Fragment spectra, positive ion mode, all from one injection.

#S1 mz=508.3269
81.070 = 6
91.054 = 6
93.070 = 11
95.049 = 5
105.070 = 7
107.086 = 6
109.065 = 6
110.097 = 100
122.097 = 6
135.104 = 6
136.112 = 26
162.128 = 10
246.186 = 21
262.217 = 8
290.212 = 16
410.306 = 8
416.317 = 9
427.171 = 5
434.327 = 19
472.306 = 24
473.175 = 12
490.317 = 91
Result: Composition C28H46NO7+; not identified further. Retention 5.9 min.
Annotated peaks: 81.070 = C6H9+; 91.054 = C7H7+; 93.070 = C7H9+; 95.049 = C6H7O+; 105.070 = C8H9+; 107.086 = C8H11+; 109.065 = C7H9O+; 110.097 = C7H12N+; 122.097 = C8H12N+; 136.112 = C9H14N+; 162.128 = C11H16N+; 246.186 = C16H24NO+; 262.217 = C17H28NO+; 290.212 = C18H28NO2+; 410.306 = C27H40NO2+; 416.317 = C26H42NO3+; 434.327 = C26H44NO4+; 472.306 = C28H42NO5+; 490.317 = C28H44NO6+

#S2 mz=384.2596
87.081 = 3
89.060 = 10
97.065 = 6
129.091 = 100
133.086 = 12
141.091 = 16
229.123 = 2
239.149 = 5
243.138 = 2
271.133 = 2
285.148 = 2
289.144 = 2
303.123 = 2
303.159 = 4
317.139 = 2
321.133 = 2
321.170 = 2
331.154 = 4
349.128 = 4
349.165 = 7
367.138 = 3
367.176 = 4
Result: Likely formula C17H34O8 ([M+NH4]+, ion C17H38NO8+). Retention 5.9 min.
Annotated peaks: 89.060 = C4H9O2+; 97.065 = C6H9O+; 129.091 = C7H13O2+; 141.091 = C8H13O2+; 239.149 = C10H23O6+

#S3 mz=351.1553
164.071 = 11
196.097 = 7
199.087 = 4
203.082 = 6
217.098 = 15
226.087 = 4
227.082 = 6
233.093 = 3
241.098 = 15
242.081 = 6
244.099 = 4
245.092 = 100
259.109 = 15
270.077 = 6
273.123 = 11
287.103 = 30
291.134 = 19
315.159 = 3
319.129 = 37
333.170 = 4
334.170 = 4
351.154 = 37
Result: Composition C17H23N2O6+; not identified further. Retention 6.0 min.
Annotated peaks: 164.071 = C9H10NO2+; 196.097 = C10H14NO3+; 199.087 = C12H11N2O+; 203.082 = C11H11N2O2+; 217.098 = C12H13N2O2+; 241.098 = C14H13N2O2+; 242.081 = C14H12NO3+; 245.092 = C13H13N2O3+; 259.109 = C14H15N2O3+; 270.077 = C15H12NO4+; 287.103 = C15H15N2O4+; 291.134 = C15H19N2O4+; 319.129 = C16H19N2O5+; 351.154 = precursor

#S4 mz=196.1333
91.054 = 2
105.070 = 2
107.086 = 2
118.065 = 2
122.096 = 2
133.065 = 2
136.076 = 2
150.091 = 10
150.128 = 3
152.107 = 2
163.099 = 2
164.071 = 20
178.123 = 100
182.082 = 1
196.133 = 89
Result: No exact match. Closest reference: Dimetofrine, CNCC(O)c1cc(OC)c(O)c(OC)c1 ([M+H]+ 228.1230), shifted by -31.9898 (-O2). Formula C11H17NO2, [M+H]+. Suggests two oxygens fewer. The formula is firmer than the structure. Retention 5.9 min.
Annotated peaks: 91.054 = C7H7+; 105.070 = C8H9+; 118.065 = C8H8N+; 136.076 = C8H10NO+; 150.091 = C9H12NO+; 178.123 = C11H16NO+; 196.133 = precursor

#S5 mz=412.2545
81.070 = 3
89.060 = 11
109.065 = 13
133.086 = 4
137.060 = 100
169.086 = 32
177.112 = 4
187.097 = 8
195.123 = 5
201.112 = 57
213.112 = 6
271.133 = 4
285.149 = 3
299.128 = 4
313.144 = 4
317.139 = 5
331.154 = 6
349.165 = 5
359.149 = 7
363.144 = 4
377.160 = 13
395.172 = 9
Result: Likely formula C18H34O9 ([M+NH4]+, ion C18H38NO9+). Retention 5.9 min.
Annotated peaks: 89.060 = C4H9O2+; 109.065 = C7H9O+; 137.060 = C8H9O2+; 169.086 = C9H13O3+; 177.112 = C8H17O4+; 187.097 = C9H15O4+; 195.123 = C8H19O5+; 201.112 = C10H17O4+; 213.112 = C11H17O4+

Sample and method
Source given for the study: Ocean Environmental Samples
Mass spectrometer: Q Exactive
Study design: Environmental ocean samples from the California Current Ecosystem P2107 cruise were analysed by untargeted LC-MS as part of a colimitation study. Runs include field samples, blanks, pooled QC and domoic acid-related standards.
Run details: method: Q Exactive
Dataset: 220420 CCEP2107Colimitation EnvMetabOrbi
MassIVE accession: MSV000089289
